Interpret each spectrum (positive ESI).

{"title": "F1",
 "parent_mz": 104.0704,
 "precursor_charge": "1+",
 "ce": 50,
 "peaks": [[56.049,100.0,"C3H6N+ (CH4O2 lost)"],[61.011,54.2],[74.060,7.5,"C3H8NO+ (CH2O lost)"],[104.071,8.5,"C4H10NO2+ (precursor)"]]}
Annotation: Ion formula C4H10NO2+; adduct and structure open. Eluted at 77 s.

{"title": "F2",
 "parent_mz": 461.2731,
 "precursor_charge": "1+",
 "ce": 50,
 "peaks": [[70.065,100.0,"C4H8N+"],[197.952,23.0],[251.138,25.9],[265.092,21.9,"C11H16NNaO5+•"],[348.190,72.9,"C18H29NaO5+•"],[461.273,95.3,"C22H38N4NaO5+ (precursor)"]]}
Annotation: Ion C22H38N4NaO5+, likely [M+Na]+ of C22H38N4O5; structure open. Likely class: Polypeptides. Another ion of the same compound would help confirm this. Eluted at 78 s.

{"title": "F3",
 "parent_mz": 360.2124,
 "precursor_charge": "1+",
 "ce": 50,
 "peaks": [[70.065,100.0,"C4H8N+"],[72.081,12.7,"C4H10N+"],[84.044,5.6,"C4H6NO+"],[86.096,21.7,"C5H12N+"],[91.054,13.1,"C7H7+"],[120.081,5.1,"C8H10N+"],[153.102,7.6,"C8H13N2O+"],[158.060,6.6,"C10H8NO+"],[201.104,4.8],[263.140,7.7]]}
Annotation: Ion C16H30N3O6+, likely [M+H]+ of C16H29N3O6; structure open. Eluted at 78 s.

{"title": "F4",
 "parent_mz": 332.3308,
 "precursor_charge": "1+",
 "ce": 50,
 "peaks": [[58.065,39.6,"C3H8N+"],[86.096,4.5,"C5H12N+"],[91.054,100.0,"C7H7+"],[240.268,24.5,"C16H34N+ (C7H8 lost)"],[332.331,36.1,"C23H42N+ (precursor)"]]}
Annotation: Ion formula C23H42N+; adduct and structure open. Likely class: Benzene and substituted derivatives. Eluted at 78 s.

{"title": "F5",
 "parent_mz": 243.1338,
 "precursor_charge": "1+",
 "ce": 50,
 "peaks": [[69.070,4.8,"C5H9+ (C6H10N2O4 lost)"],[70.065,10.0,"C4H8N+ (C7H11NO4 lost)"],[72.081,4.6,"C4H10N+ (C7H9NO4 lost)"],[84.044,92.7,"C4H6NO+ (C7H13NO3 lost)"],[84.081,22.5,"C5H10N+ (C6H9NO4 lost)"],[85.084,5.0],[86.096,100.0,"C5H12N+ (C6H7NO4 lost)"],[91.932,4.0],[98.060,9.8,"C5H8NO+ (C6H11NO3 lost)"],[98.096,14.6],[121.065,11.8,"C8H9O+ (C3H10N2O3 lost)"],[132.102,20.0,"C6H14NO2+ (C5H5NO2 lost)"],[141.102,5.2],[185.807,4.0],[197.129,14.1,"C10H17N2O2+ (CH2O2 lost)"],[226.164,15.9]]}
Annotation: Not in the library, but it fragments like Pro-ile (CCC(C)C(NC(=O)C1CCCN1)C(=O)O) offset by +13.9793 = +O -H2. That gives C11H18N2O4 ([M+H]+). Treat the relationship as a lead only. Eluted at 78 s.

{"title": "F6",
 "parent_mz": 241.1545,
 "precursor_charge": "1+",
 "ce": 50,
 "peaks": [[70.065,100.0,"C4H8N+ (C8H13NO3 lost)"],[82.065,4.3,"C5H8N+ (C7H13NO3 lost)"],[98.097,3.4],[144.102,3.2],[195.149,3.0],[241.155,2.1,"C12H21N2O3+ (precursor)"]]}
Annotation: Ion C12H21N2O3+, likely [M+H]+ of C12H20N2O3; structure open. Likely class: Carboxylic acids and derivatives. Eluted at 78 s.
Ranked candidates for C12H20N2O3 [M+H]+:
O=C(NC1(C(=O)O)CCCCC1)C1CCCN1: 41%
not listed: 59%

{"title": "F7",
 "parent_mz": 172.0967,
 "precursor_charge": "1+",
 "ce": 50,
 "peaks": [[56.049,100.0,"C3H6N+ (C5H8O3 lost)"],[72.081,15.1,"C4H10N+ (C4H4O3 lost)"],[73.084,16.5],[105.895,14.9],[126.102,17.8],[142.086,84.1,"C7H12NO2+ (CH2O lost)"],[142.894,16.1],[146.128,17.3],[172.098,53.2,"C8H14NO3+ (precursor)"]]}
Annotation: Ion formula C8H14NO3+; adduct and structure open. Eluted at 78 s.

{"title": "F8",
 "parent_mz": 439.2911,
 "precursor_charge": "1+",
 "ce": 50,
 "peaks": [[70.065,100.0,"C4H8N+"],[86.096,16.1,"C5H12N+"],[98.060,9.3,"C5H8NO+"],[126.055,3.1],[183.149,6.2,"C10H19N2O+"],[211.144,2.8],[229.154,18.5,"C11H21N2O3+"],[326.207,13.6,"C16H28N3O4+ (C6H11NO lost)"]]}
Annotation: Ion C22H39N4O5+, likely [M+H]+ of C22H38N4O5; structure open. Likely class: Polypeptides. Eluted at 79 s.
Ranked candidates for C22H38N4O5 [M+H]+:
CC(C)CC(N)C(=O)N1CCCC1C(=O)N1CCCC1C(=O)NC(CC(C)C)C(=O)O: 4%
CCC(C)C(NC(=O)C1CCCN1C(=O)C1CCCN1C(=O)C(N)CC(C)C)C(=O)O (in silico): 4%
CCC(C)C(N)C(=O)N1CCCC1C(=O)N1CCCC1C(=O)NC(C(=O)O)C(C)CC (in silico): 3%
CCC(C)C(N)C(=O)N1CCCC1C(=O)N1CCCC1C(=O)NC(CC(C)C)C(=O)O (in silico): 3%
not listed: 86%

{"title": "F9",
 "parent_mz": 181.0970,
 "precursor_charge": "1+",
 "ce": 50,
 "peaks": [[56.049,1.8],[68.050,2.1],[70.065,33.1,"C4H8N+ (C5H5NO2 lost)"],[82.065,2.8,"C5H8N+ (C4H5NO2 lost)"],[84.044,15.6,"C4H6NO+ (C5H7NO lost)"],[125.071,52.3,"C6H9N2O+ (C3H4O lost)"],[153.102,9.9,"C8H13N2O+ (CO lost)"],[181.097,100.0,"C9H13N2O2+ (precursor)"]]}
Annotation: Ion formula C9H13N2O2+; adduct and structure open. Eluted at 79 s.

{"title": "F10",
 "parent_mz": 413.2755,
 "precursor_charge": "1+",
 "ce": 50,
 "peaks": [[70.065,100.0,"C4H8N+"],[72.081,53.6,"C4H10N+"],[116.071,4.7,"C5H10NO2+"],[169.134,26.4,"C9H17N2O+"],[171.149,6.6,"C9H19N2O+"],[197.129,15.3,"C10H17N2O2+"],[199.144,9.0,"C10H19N2O2+"],[266.832,3.9]]}
Annotation: Ion C20H37N4O5+, likely [M+H]+ of C20H36N4O5; structure open. Likely class: Polypeptides. Eluted at 79 s.
Ranked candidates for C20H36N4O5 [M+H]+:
CC(C)C(NC(=O)C(NC(=O)C(NC(=O)C1CCCN1)C(C)C)C(C)C)C(=O)O (in silico): 20%
not listed: 80%

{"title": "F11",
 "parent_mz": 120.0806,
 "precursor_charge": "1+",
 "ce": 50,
 "peaks": [[42.034,1.6],[56.049,26.6,"C3H6N+ (C5H4 lost)"],[74.060,26.6],[77.038,2.5,"C6H5+ (C2H5N lost)"],[91.054,4.7,"C7H7+ (CH3N lost)"],[93.070,7.6,"C7H9+ (HCN lost)"],[102.055,4.9],[103.054,51.7,"C8H7+ (NH3 lost)"],[105.045,1.6],[120.081,100.0,"C8H10N+ (precursor)"]]}
Annotation: Ion formula C8H10N+; adduct and structure open. Eluted at 79 s.

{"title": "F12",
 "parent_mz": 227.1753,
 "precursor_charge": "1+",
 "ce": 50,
 "peaks": [[68.049,15.3,"C4H6N+ (C8H17NO2 lost)"],[69.070,9.9,"C5H9+ (C7H14N2O2 lost)"],[70.065,39.8,"C4H8N+ (C8H15NO2 lost)"],[73.902,3.5],[82.065,10.9,"C5H8N+ (C7H15NO2 lost)"],[84.045,6.1,"C4H6NO+ (C8H17NO lost)"],[86.060,8.1,"C4H8NO+ (C8H15NO lost)"],[86.096,100.0,"C5H12N+ (C7H11NO2 lost)"],[114.055,8.1,"C5H8NO2+ (C7H15N lost)"],[124.112,6.7,"C8H14N+ (C4H9NO2 lost)"],[125.071,14.5,"C6H9N2O+ (C6H14O lost)"],[153.139,11.4,"C9H17N2+ (C3H6O2 lost)"],[179.150,3.9],[181.098,4.5],[181.134,15.6,"C10H17N2O+ (C2H6O lost)"],[199.087,6.6],[209.128,4.2],[210.132,6.5]]}
Annotation: Ion formula C12H23N2O2+; adduct and structure open. Likely class: Carboxylic acids and derivatives. Eluted at 79 s.

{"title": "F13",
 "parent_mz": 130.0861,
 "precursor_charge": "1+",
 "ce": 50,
 "peaks": [[56.050,6.4,"C3H6N+ (C3H6O2 lost)"],[70.065,6.6,"C4H8N+ (C2H4O2 lost)"],[84.044,26.7,"C4H6NO+ (C2H6O lost)"],[84.081,100.0,"C5H10N+ (CH2O2 lost)"],[91.005,2.5],[96.008,2.7],[130.086,24.6,"C6H12NO2+ (precursor)"]]}
Annotation: Ion formula C6H12NO2+; adduct and structure open. Likely class: Carboxylic acids and derivatives. Eluted at 79 s.

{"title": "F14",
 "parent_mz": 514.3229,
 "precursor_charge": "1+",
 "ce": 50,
 "peaks": [[57.928,9.8],[70.065,100.0,"C4H8N+"],[72.081,61.1,"C4H10N+"],[74.060,12.6,"C3H8NO+"],[101.910,8.9],[131.878,10.1],[169.134,14.0,"C9H17N2O+"],[171.113,14.6,"C8H15N2O2+"],[182.003,10.8],[199.108,17.2,"C9H15N2O3+"],[298.176,13.8,"C14H24N3O4+"],[306.913,10.5],[328.278,11.1],[445.416,9.5],[494.358,9.4]]}
Annotation: Ion C24H44N5O7+, likely [M+H]+ of C24H43N5O7; structure open. Likely class: Polypeptides. Eluted at 79 s.
Ranked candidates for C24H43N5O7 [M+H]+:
CC(C)C(NC(=O)C(NC(=O)C(NC(=O)C1CCCN1C(=O)C(N)C(C)O)C(C)C)C(C)C)C(=O)O (in silico): 22%
not listed: 78%

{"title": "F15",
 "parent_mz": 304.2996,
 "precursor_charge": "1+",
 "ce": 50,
 "peaks": [[58.065,37.3,"C3H8N+"],[91.054,100.0,"C7H7+"],[212.237,21.6,"C14H30N+ (C7H8 lost)"],[304.300,34.7,"C21H38N+ (precursor)"]]}
Annotation: Level 2: Benzododecinium | C21H38N | [M]+ | CCCCCCCCCCCC[N+](C)(C)Cc1ccccc1 Branching and double-bond position are not determined by this spectrum. Class: Benzenoids / Benzene and substituted derivatives. Eluted at 80 s.

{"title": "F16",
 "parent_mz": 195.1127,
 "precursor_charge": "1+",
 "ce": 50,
 "peaks": [[45.034,4.6,"C2H5O+ (C8H10N2O lost)"],[70.065,100.0,"C4H8N+ (C6H7NO2 lost)"],[98.060,50.0,"C5H8NO+ (C5H7NO lost)"],[125.071,17.8,"C6H9N2O+ (C4H6O lost)"],[149.107,4.6,"C9H13N2+ (CH2O2 lost)"],[151.121,2.8],[177.103,5.0,"C10H13N2O+ (H2O lost)"],[195.113,57.2,"C10H15N2O2+ (precursor)"]]}
Annotation: Ion formula C10H15N2O2+; adduct and structure open. Eluted at 80 s.

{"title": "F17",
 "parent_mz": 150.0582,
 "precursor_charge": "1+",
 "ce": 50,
 "peaks": [[56.049,100.0,"C3H6N+ (C2H6O2S lost)"],[61.011,70.0,"C2H5S+ (C3H7NO2 lost)"],[87.026,14.4,"C4H7S+ (CH5NO2 lost)"],[102.055,15.6,"C4H8NO2+ (CH4S lost)"],[104.053,33.4,"C4H10NS+ (CH2O2 lost)"],[133.032,22.1,"C5H9O2S+ (NH3 lost)"]]}
Annotation: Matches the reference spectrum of Methionine. Formula C5H11NO2S, ion [M+H]+, structure CSCCC(N)C(=O)O. (Carboxylic acids and derivatives). Eluted at 80 s.

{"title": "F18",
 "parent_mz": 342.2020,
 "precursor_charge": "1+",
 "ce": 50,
 "peaks": [[70.065,100.0,"C4H8N+"],[72.081,3.4],[86.096,19.0,"C5H12N+"],[183.149,18.2,"C10H19N2O+ (C6H9NO4 lost)"]]}
Annotation: Ion C16H28N3O5+, likely [M+H]+ of C16H27N3O5; structure open. Eluted at 80 s.

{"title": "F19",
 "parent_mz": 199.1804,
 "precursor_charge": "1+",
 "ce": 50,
 "peaks": [[55.054,10.4,"C4H7+ (C7H16N2O lost)"],[56.049,7.0,"C3H6N+ (C8H17NO lost)"],[61.029,5.5],[69.070,14.4,"C5H9+ (C6H14N2O lost)"],[70.065,74.8,"C4H8N+ (C7H15NO lost)"],[72.081,83.7,"C4H10N+ (C7H13NO lost)"],[74.096,6.2,"C4H12N+ (C7H11NO lost)"],[84.045,5.4,"C4H6NO+ (C7H17N lost)"],[85.076,5.6,"C4H9N2+ (C7H14O lost)"],[86.096,100.0,"C5H12N+ (C6H11NO lost)"],[97.076,14.9,"C5H9N2+ (C6H14O lost)"],[108.068,5.0],[109.076,6.2,"C6H9N2+ (C5H14O lost)"],[121.076,19.6],[125.071,26.4],[133.076,7.0],[135.091,24.3],[137.071,4.6],[153.102,26.8],[153.139,12.9,"C9H17N2+ (C2H6O lost)"],[163.087,25.2],[181.097,16.7]]}
Annotation: Ion formula C11H23N2O+; adduct and structure open. Eluted at 80 s.

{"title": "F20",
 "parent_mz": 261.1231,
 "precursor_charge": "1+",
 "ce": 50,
 "peaks": [[68.049,23.8,"C4H6N+ (C10H11NO3 lost)"],[70.065,100.0,"C4H8N+ (C10H9NO3 lost)"],[84.044,25.3,"C4H6NO+ (C10H11NO2 lost)"],[86.060,34.6,"C4H8NO+ (C10H9NO2 lost)"],[86.096,28.6,"C5H12N+ (C9H5NO3 lost)"],[98.060,39.7,"C5H8NO+ (C9H9NO2 lost)"],[107.049,48.1,"C7H7O+ (C7H10N2O2 lost)"],[113.070,15.3,"C5H9N2O+ (C9H8O2 lost)"],[120.081,74.1,"C8H10N+ (C6H7NO3 lost)"],[136.076,77.1,"C8H10NO+ (C6H7NO2 lost)"],[141.102,19.3,"C7H13N2O+ (C7H4O2 lost)"],[155.082,26.1,"C7H11N2O2+ (C7H6O lost)"],[187.124,24.1],[197.129,64.2],[218.022,17.2]]}
Annotation: cyclo(tyrosyl-prolyl), O=C1NC(Cc2ccc(O)cc2)C(=O)N2CCCC12 or a close isomer (C14H16N2O3, [M+H]+). Likely class: Carboxylic acids and derivatives. Eluted at 80 s.
Ranked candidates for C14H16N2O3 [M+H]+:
cyclo(tyrosyl-prolyl), O=C1NC(Cc2ccc(O)cc2)C(=O)N2CCCC12: 91%
not listed: 9%

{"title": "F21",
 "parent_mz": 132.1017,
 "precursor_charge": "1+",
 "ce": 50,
 "peaks": [[41.039,3.0,"C3H5+ (C3H9NO2 lost)"],[43.054,3.1,"C3H7+ (C3H7NO2 lost)"],[44.049,11.6,"C2H6N+ (C4H8O2 lost)"],[56.049,2.8],[57.033,8.3],[58.029,3.2],[68.050,3.3],[69.070,3.8,"C5H9+ (CH5NO2 lost)"],[84.045,2.6],[86.060,2.4],[86.096,100.0,"C5H12N+ (CH2O2 lost)"],[132.102,3.1,"C6H14NO2+ (precursor)"]]}
Annotation: Level 3: C6H13NO2 | [M+H]+ | Leucine or isomer | CC(C)CC(N)C(=O)O Alternative with the same formula: Norleucine (CCCCC(N)C(=O)O). Compound class: Organic acids and derivatives / Carboxylic acids and derivatives. Eluted at 81 s.

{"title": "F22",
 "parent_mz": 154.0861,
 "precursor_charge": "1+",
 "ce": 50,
 "peaks": [[53.012,1.0],[53.038,1.3],[55.054,5.3,"C4H7+ (C4H5NO2 lost)"],[70.065,1.2],[79.054,1.8],[80.049,3.9,"C5H6N+ (C3H6O2 lost)"],[81.070,4.2,"C6H9+ (C2H3NO2 lost)"],[84.081,10.1,"C5H10N+ (C3H2O2 lost)"],[91.054,2.3,"C7H7+ (CH5NO2 lost)"],[96.044,1.4],[97.028,1.1],[98.096,1.4],[108.081,49.4,"C7H10N+ (CH2O2 lost)"],[109.065,1.5],[109.087,1.2],[126.055,2.6,"C6H8NO2+ (C2H4 lost)"],[126.091,4.8,"C7H12NO+ (CO lost)"],[136.076,15.7,"C8H10NO+ (H2O lost)"],[154.086,100.0,"C8H12NO2+ (precursor)"]]}
Annotation: Ion formula C8H12NO2+; adduct and structure open. Eluted at 81 s.
Ranked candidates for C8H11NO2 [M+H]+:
3-pyrrolidin-1-yl-2H-furan-5-one, O=C1C=C(N2CCCC2)CO1: 13%
not listed: 87%

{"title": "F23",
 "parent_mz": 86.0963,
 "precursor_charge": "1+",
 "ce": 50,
 "peaks": [[41.038,13.8,"C3H5+ (C2H7N lost)"],[42.034,2.5,"C2H4N+ (C3H8 lost)"],[43.054,15.3,"C3H7+ (C2H5N lost)"],[44.049,52.4,"C2H6N+ (C3H6 lost)"],[57.057,4.9],[58.065,1.6],[64.931,1.1],[69.033,2.3],[69.070,20.2,"C5H9+ (NH3 lost)"],[86.096,100.0,"C5H12N+ (precursor)"]]}
Annotation: Ion formula C5H12N+; adduct and structure open. Possibly formed in the source. Eluted at 81 s.

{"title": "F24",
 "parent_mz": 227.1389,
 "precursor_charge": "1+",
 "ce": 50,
 "peaks": [[68.049,16.9,"C4H6N+ (C7H13NO3 lost)"],[69.070,15.2,"C5H9+ (C6H10N2O3 lost)"],[70.065,50.0,"C4H8N+ (C7H11NO3 lost)"],[82.065,9.4,"C5H8N+ (C6H11NO3 lost)"],[84.044,7.2,"C4H6NO+ (C7H13NO2 lost)"],[86.060,9.7,"C4H8NO+ (C7H11NO2 lost)"],[86.096,100.0,"C5H12N+ (C6H7NO3 lost)"],[113.072,3.9],[114.055,4.5,"C5H8NO2+ (C6H11NO lost)"],[125.071,15.8,"C6H9N2O+ (C5H10O2 lost)"],[153.139,16.2,"C9H17N2+ (C2H2O3 lost)"],[181.076,4.8],[181.133,12.8,"C10H17N2O+ (CH2O2 lost)"],[199.087,8.6],[227.138,4.5,"C11H19N2O3+ (precursor)"]]}
Annotation: Ion C11H19N2O3+, likely [M+H]+ of C11H18N2O3; structure open. Likely class: Carboxylic acids and derivatives. Eluted at 81 s.
Ranked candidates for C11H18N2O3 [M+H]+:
CCC(C)C1NC(=O)C2C(O)CCN2C1=O: 8%
CCC(C)C1NC(=O)C2CCC(O)N2C1=O: 5%
cyclo(2-Hydroxy-Pro-Leu), CC(C)CC1NC(=O)C2(O)CCCN2C1=O: 4%
Staphyloamide A, CCC(C)C1NC(=O)C2(O)CCCN2C1=O: 4%
CC(C)CC1NC(=O)C2C(O)CCN2C1=O: 3%
not listed: 76%

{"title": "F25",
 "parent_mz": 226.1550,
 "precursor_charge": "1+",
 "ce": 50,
 "peaks": [[70.065,94.9,"C4H8N+ (C7H12N2O2 lost)"],[84.044,14.9,"C4H6NO+ (C7H14N2O lost)"],[84.081,25.9,"C5H10N+ (C6H10N2O2 lost)"],[115.087,12.0,"C5H11N2O+ (C6H9NO lost)"],[125.071,66.7,"C6H9N2O+ (C5H11NO lost)"],[154.073,17.4,"C7H10N2O2+•"],[209.128,100.0,"C11H17N2O2+ (NH3 lost)"],[226.156,17.0,"C11H20N3O2+ (precursor)"]]}
Annotation: Ion C11H20N3O2+, likely [M+H]+ of C11H19N3O2; structure open. Likely class: Carboxylic acids and derivatives. Eluted at 81 s.
Ranked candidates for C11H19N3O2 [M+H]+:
NCCCCC1NC(=O)C2CCCN2C1=O: 30%
not listed: 70%

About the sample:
Mass spectrometer: Thermo Orbitrap Exploris 240
Sample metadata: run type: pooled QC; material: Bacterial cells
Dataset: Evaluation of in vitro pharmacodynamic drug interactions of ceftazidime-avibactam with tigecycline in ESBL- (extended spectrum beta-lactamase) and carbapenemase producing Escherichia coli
